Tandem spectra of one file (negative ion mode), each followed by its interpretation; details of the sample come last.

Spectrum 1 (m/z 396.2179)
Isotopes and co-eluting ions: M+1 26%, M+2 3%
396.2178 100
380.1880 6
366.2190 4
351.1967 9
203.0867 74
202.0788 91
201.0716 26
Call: Formula C24H31NO4 ([M-H]-), rings plus double bonds: 10. No structure assigned. RT = 3 s Collision energy 40.
Peak formulas, by exact mass: 351.1967 C23H27O3-; 380.1880 C23H26NO4-; 396.2178 C24H30NO4- (precursor)

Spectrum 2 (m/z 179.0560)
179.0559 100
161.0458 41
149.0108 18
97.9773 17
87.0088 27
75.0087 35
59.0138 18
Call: Likely formula C6H12O6 ([M-H]-, ion C6H11O6-). Confidence 0.91. RT = 31 s Collision energy 30.
Ranked candidates for C6H12O6 [M-H]-: 2,3,4,5-tetrahydroxyhexanoic acid, CC(O)C(O)C(O)C(O)C(=O)O (0.25); myo-Inositol, OC1C(O)C(O)C(O)C(O)C1O (0.20); other (0.55)
Peak formulas, by exact mass: 59.0138 C2H3O2-; 75.0087 C2H3O3-; 87.0088 C3H3O3-; 161.0458 C6H9O5-; 179.0559 C6H11O6- (precursor)

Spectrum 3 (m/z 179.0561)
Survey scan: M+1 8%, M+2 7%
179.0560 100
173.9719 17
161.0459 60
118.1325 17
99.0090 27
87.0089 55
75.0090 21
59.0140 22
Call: Likely formula C6H12O6 ([M-H]-, ion C6H11O6-). Confidence 0.93. RT = 37 s Collision energy 30.
Ranked candidates for C6H12O6 [M-H]-: 2,3,4,5-tetrahydroxyhexanoic acid, CC(O)C(O)C(O)C(O)C(=O)O (0.26); myo-Inositol, OC1C(O)C(O)C(O)C(O)C1O (0.20); other (0.54)
Peak formulas, by exact mass: 59.0140 C2H3O2-; 75.0090 C2H3O3-; 87.0089 C3H3O3-; 99.0090 C4H3O3-; 161.0459 C6H9O5-; 179.0560 C6H11O6- (precursor)

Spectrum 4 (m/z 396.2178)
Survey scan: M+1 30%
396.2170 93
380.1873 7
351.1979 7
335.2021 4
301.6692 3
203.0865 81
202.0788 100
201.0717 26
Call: Formula only (level 4): C24H31NO4, [M-H]-. RT = 39 s Collision energy 40.
Peak formulas, by exact mass: 351.1979 C23H27O3-; 380.1873 C23H26NO4-; 396.2170 C24H30NO4- (precursor)

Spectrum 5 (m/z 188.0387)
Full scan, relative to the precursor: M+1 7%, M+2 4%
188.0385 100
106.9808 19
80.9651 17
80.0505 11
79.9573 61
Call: Likely formula C7H11NO3S ([M-H]-, ion C7H10NO3S-). Confidence 0.99. RT = 40 s Collision energy 40.
Ranked candidates for C7H11NO3S [M-H]-: O=S(=O)(O)CCN1C=CC=CC1 (0.23); other (0.77)
Peak formulas, by exact mass: 80.0505 C5H6N-; 80.9651 HO3S-; 106.9808 C2H3O3S-; 188.0385 C7H10NO3S- (precursor)

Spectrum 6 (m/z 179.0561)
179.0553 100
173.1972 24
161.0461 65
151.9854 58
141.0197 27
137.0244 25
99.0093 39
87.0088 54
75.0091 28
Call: Likely formula C6H12O6 ([M-H]-, ion C6H11O6-). Confidence 0.97. RT = 59 s Collision energy 30.
Ranked candidates for C6H12O6 [M-H]-: 2,3,4,5-tetrahydroxyhexanoic acid, CC(O)C(O)C(O)C(O)C(=O)O (0.44); myo-Inositol, OC1C(O)C(O)C(O)C(O)C1O (0.06); other (0.50)
Peak formulas, by exact mass: 75.0091 C2H3O3-; 87.0088 C3H3O3-; 99.0093 C4H3O3-; 161.0461 C6H9O5-; 179.0553 C6H11O6- (precursor)

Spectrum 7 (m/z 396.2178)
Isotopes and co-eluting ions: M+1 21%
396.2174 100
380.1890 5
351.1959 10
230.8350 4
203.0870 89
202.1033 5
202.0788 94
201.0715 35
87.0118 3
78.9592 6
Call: C24H30NO4- fits the precursor and fragments; [M-H]- of C24H31NO4. Structure not assigned. RT = 62 s Collision energy 40.
Peak formulas, by exact mass: 351.1959 C23H27O3-; 396.2174 C24H30NO4- (precursor)

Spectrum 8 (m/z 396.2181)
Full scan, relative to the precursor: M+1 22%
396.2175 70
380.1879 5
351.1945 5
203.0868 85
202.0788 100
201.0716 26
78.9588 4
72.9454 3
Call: Ion C24H30NO4-; neutral C24H31NO4, RDBE 10; structure open. RT = 67 s Collision energy 40.
Peak formulas, by exact mass: 380.1879 C23H26NO4-; 396.2175 C24H30NO4- (precursor)

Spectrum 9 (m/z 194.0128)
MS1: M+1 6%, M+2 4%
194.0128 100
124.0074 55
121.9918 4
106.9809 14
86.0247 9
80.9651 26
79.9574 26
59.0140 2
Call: Likely formula C5H9NO5S ([M-H]-, ion C5H8NO5S-). Class: Organic sulfonic acids and derivatives. Confidence 0.93. RT = 72 s Collision energy 40.
Ranked candidates for C5H9NO5S [M-H]-: 2-(2-oxopropanoylamino)ethanesulfonic acid, CC(=O)C(=O)NCCS(=O)(=O)O (in silico) (0.22); other (0.78)
Peak formulas, by exact mass: 80.9651 HO3S-; 86.0247 C3H4NO2-; 106.9809 C2H3O3S-; 121.9918 C2H4NO3S-; 124.0074 C2H6NO3S-; 194.0128 C5H8NO5S- (precursor)

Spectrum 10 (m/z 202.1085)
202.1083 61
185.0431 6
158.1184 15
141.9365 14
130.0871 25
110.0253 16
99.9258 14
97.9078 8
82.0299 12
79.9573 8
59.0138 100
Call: Composition C9H16NO4-; not identified further. Confidence 1.00. RT = 81 s Collision energy 50.
Peak formulas, by exact mass: 59.0138 C2H3O2-; 82.0299 C4H4NO-; 110.0253 C5H4NO2-; 130.0871 C6H12NO2-; 158.1184 C8H16NO2-; 202.1083 C9H16NO4- (precursor)

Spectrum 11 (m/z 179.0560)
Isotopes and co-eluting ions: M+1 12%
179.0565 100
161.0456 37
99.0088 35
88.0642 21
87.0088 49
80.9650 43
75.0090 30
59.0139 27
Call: Likely formula C6H12O6 ([M-H]-, ion C6H11O6-). Confidence 0.91. RT = 86 s Collision energy 30.
Ranked candidates for C6H12O6 [M-H]-: 2,3,4,5-tetrahydroxyhexanoic acid, CC(O)C(O)C(O)C(O)C(=O)O (0.25); myo-Inositol, OC1C(O)C(O)C(O)C(O)C1O (0.20); other (0.55)
Peak formulas, by exact mass: 59.0139 C2H3O2-; 75.0090 C2H3O3-; 87.0088 C3H3O3-; 99.0088 C4H3O3-; 161.0456 C6H9O5-; 179.0565 C6H11O6- (precursor)

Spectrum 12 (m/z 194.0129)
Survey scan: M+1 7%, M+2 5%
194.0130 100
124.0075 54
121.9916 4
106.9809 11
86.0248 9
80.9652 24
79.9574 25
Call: Likely formula C5H9NO5S ([M-H]-, ion C5H8NO5S-). Class: Organic sulfonic acids and derivatives. Confidence 0.93. RT = 86 s Collision energy 40.
Ranked candidates for C5H9NO5S [M-H]-: 2-(2-oxopropanoylamino)ethanesulfonic acid, CC(=O)C(=O)NCCS(=O)(=O)O (in silico) (0.22); other (0.78)
Peak formulas, by exact mass: 80.9652 HO3S-; 86.0248 C3H4NO2-; 106.9809 C2H3O3S-; 121.9916 C2H4NO3S-; 124.0075 C2H6NO3S-; 194.0130 C5H8NO5S- (precursor)

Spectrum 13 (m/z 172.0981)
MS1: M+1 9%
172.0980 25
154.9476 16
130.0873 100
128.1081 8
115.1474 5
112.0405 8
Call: Likely formula C8H15NO3 ([M-H]-, ion C8H14NO3-). Class: Carboxylic acids and derivatives. Confidence 0.98. RT = 89 s Collision energy 40.
Ranked candidates for C8H15NO3 [M-H]-: N-acetyl-l-leucine, CC(=O)NC(CC(C)C)C(=O)O (0.36); N-Acetyl-allo-isoleucine, CCC(C)C(NC(C)=O)C(=O)O (0.05); 6-Acetamidohexanoic acid, CC(=O)NCCCCCC(=O)O (0.05); other (0.54)
Peak formulas, by exact mass: 112.0405 C5H6NO2-; 128.1081 C7H14NO-; 130.0873 C6H12NO2-; 172.0980 C8H14NO3- (precursor)

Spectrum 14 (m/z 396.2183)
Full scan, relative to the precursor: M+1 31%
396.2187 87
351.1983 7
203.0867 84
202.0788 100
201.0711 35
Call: Formula C24H31NO4 ([M-H]-), rings plus double bonds: 10. No structure assigned. RT = 91 s Collision energy 40.

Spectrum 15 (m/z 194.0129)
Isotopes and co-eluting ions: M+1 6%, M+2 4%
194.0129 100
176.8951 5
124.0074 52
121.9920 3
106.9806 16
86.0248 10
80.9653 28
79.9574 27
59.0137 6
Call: Likely formula C5H9NO5S ([M-H]-, ion C5H8NO5S-). Class: Organic sulfonic acids and derivatives. Confidence 0.92. RT = 92 s Collision energy 40.
Ranked candidates for C5H9NO5S [M-H]-: 2-(2-oxopropanoylamino)ethanesulfonic acid, CC(=O)C(=O)NCCS(=O)(=O)O (in silico) (0.22); other (0.78)
Peak formulas, by exact mass: 59.0137 C2H3O2-; 80.9653 HO3S-; 86.0248 C3H4NO2-; 106.9806 C2H3O3S-; 121.9920 C2H4NO3S-; 124.0074 C2H6NO3S-; 194.0129 C5H8NO5S- (precursor)

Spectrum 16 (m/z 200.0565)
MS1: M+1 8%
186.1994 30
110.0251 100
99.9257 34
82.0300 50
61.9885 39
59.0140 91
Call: Composition C8H10NO5-; not identified further. Confidence 0.94. RT = 93 s Collision energy 40.
Peak formulas, by exact mass: 59.0140 C2H3O2-; 82.0300 C4H4NO-; 110.0251 C5H4NO2-

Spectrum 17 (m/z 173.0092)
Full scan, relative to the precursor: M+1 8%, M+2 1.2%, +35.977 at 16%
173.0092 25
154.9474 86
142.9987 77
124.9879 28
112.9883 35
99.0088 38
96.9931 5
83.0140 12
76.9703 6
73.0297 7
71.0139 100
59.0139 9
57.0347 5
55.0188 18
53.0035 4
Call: Dehydroascorbic acid, C6H6O6, [M-H]-, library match (level 2). SMILES O=C1OC(C(O)CO)C(=O)C1=O. (Organoheterocyclic compounds > Lactones). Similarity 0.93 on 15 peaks. RT = 103 s Collision energy 40.
Peak formulas, by exact mass: 53.0035 C3HO-; 55.0188 C3H3O-; 57.0347 C3H5O-; 59.0139 C2H3O2- acetate or sugar cross-ring ion; 71.0139 C3H3O2-; 73.0297 C3H5O2-; 83.0140 C4H3O2-; 96.9931 C4HO3-; 99.0088 C4H3O3-; 112.9883 C4HO4-; 142.9987 C5H3O5-; 173.0092 C6H5O6- (precursor)

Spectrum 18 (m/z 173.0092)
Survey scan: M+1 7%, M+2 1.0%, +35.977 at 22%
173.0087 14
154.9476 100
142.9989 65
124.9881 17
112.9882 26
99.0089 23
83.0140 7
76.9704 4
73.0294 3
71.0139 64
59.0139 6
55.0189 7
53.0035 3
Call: [M-H]-, C6H6O6, O=C1OC(C(O)CO)C(=O)C1=O, Dehydroascorbic acid [level 2]. Class: Organoheterocyclic compounds > Lactones. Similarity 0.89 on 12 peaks. RT = 108 s Collision energy 40.
Peak formulas, by exact mass: 53.0035 C3HO-; 55.0189 C3H3O-; 59.0139 C2H3O2- acetate or sugar cross-ring ion; 71.0139 C3H3O2-; 73.0294 C3H5O2-; 83.0140 C4H3O2-; 99.0089 C4H3O3-; 112.9882 C4HO4-; 142.9989 C5H3O5-; 173.0087 C6H5O6- (precursor)

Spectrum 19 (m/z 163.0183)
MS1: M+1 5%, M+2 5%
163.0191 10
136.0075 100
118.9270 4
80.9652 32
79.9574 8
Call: Composition C4H7N2O3S-; not identified further. Confidence 1.00. RT = 113 s Collision energy 40.
Peak formulas, by exact mass: 80.9652 HO3S-; 136.0075 C3H6NO3S-; 163.0191 C4H7N2O3S- (precursor)

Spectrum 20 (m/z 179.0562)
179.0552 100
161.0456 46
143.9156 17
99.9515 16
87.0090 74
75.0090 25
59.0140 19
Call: Likely formula C6H12O6 ([M-H]-, ion C6H11O6-). Confidence 0.92. RT = 118 s Collision energy 30.
Ranked candidates for C6H12O6 [M-H]-: 2,3,4,5-tetrahydroxyhexanoic acid, CC(O)C(O)C(O)C(O)C(=O)O (0.33); myo-Inositol, OC1C(O)C(O)C(O)C(O)C1O (0.20); other (0.47)
Peak formulas, by exact mass: 59.0140 C2H3O2-; 75.0090 C2H3O3-; 87.0090 C3H3O3-; 161.0456 C6H9O5-; 179.0552 C6H11O6- (precursor)

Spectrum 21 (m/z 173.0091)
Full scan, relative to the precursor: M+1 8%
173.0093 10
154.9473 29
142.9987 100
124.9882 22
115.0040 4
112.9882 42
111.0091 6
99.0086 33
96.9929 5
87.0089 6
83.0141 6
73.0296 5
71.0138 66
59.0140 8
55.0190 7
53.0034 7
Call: [M-H]- of Dehydroascorbic acid (C6H6O6); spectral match. O=C1OC(C(O)CO)C(=O)C1=O. Class: Lactones. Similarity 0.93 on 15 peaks. RT = 118 s Collision energy 40.
Peak formulas, by exact mass: 53.0034 C3HO-; 55.0190 C3H3O-; 59.0140 C2H3O2- acetate or sugar cross-ring ion; 71.0138 C3H3O2-; 73.0296 C3H5O2-; 83.0141 C4H3O2-; 87.0089 C3H3O3-; 96.9929 C4HO3-; 99.0086 C4H3O3-; 111.0091 C5H3O3-; 112.9882 C4HO4-; 115.0040 C4H3O4-; 142.9987 C5H3O5-; 173.0093 C6H5O6- (precursor)

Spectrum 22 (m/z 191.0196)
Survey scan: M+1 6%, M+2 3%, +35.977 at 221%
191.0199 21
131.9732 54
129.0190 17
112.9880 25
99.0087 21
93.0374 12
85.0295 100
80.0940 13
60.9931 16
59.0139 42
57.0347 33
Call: Likely formula C6H8O7 ([M-H]-, ion C6H7O7-). Confidence 0.92. RT = 119 s Collision energy 30.
Ranked candidates for C6H8O7 [M-H]-: galactaro-1,5-lactone, O=C1OC(C(=O)O)C(O)C(O)C1O (0.33); Glucaro-1,4-lactone, O=C1OC(C(O)C(=O)O)C(O)C1O (0.20); other (0.47)
Peak formulas, by exact mass: 57.0347 C3H5O-; 59.0139 C2H3O2-; 60.9931 CHO3-; 85.0295 C4H5O2-; 99.0087 C4H3O3-; 112.9880 C4HO4-; 129.0190 C5H5O4-; 191.0199 C6H7O7- (precursor)

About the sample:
Instrument: Thermo Orbitrap Exploris 120
Run type: pooled QC
This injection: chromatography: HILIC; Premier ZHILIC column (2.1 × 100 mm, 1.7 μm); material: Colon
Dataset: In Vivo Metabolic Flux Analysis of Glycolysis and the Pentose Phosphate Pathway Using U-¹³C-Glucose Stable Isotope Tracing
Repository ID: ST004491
